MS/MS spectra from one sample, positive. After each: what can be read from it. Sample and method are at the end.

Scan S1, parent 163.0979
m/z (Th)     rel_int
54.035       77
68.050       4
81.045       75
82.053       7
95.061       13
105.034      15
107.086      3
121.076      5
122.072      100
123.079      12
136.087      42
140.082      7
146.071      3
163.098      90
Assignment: Ion formula C8H11N4+; adduct and structure open. RT = 10.9 min.
Peak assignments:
- 54.035 C3H4N+
- 68.050 C4H6N+
- 81.045 C4H5N2+
- 95.061 C5H7N2+
- 121.076 C7H9N2+
- 122.072 C6H8N3+
- 123.079 C6H9N3+•
- 136.087 C7H10N3+
- 163.098 precursor

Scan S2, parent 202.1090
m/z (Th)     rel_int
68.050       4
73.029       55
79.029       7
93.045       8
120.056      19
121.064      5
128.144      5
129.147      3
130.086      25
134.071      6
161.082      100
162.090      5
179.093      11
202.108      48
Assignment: Ion formula C10H12N5+; adduct and structure open. This ion alone may not settle the call. RT = 11.0 min.
Peak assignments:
- 68.050 C4H6N+
- 79.029 C4H3N2+
- 93.045 C5H5N2+
- 120.056 C6H6N3+
- 134.071 C7H8N3+
- 161.082 C8H9N4+
- 202.108 precursor

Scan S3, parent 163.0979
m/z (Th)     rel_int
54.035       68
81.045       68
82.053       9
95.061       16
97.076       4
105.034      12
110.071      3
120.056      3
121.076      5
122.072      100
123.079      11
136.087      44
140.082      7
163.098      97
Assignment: Ion formula C8H11N4+; adduct and structure open. RT = 11.1 min.
Peak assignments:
- 54.035 C3H4N+
- 81.045 C4H5N2+
- 95.061 C5H7N2+
- 97.076 C5H9N2+
- 121.076 C7H9N2+
- 122.072 C6H8N3+
- 123.079 C6H9N3+•
- 136.087 C7H10N3+
- 163.098 precursor

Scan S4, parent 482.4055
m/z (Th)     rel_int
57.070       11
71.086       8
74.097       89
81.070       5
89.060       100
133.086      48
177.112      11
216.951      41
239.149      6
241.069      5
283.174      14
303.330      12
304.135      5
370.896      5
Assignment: Ion formula C25H56NO7+; adduct and structure open. Likely class: Organooxygen compounds. RT = 11.0 min.
Peak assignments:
- 57.070 C4H9+
- 71.086 C5H11+
- 81.070 C6H9+
- 239.149 C10H23O6+

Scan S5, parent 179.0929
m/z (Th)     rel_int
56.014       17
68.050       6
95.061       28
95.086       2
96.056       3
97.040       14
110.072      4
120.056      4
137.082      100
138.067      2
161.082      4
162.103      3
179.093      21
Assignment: Ion formula C8H11N4O+; adduct and structure open. RT = 11.0 min.
Peak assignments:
- 56.014 C2H2NO+
- 68.050 C4H6N+
- 95.061 C5H7N2+
- 97.040 C4H5N2O+
- 110.072 C5H8N3+
- 137.082 C6H9N4+
- 179.093 precursor

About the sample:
MS platform: Q Exactive HF
Sample metadata: run type: blank
Data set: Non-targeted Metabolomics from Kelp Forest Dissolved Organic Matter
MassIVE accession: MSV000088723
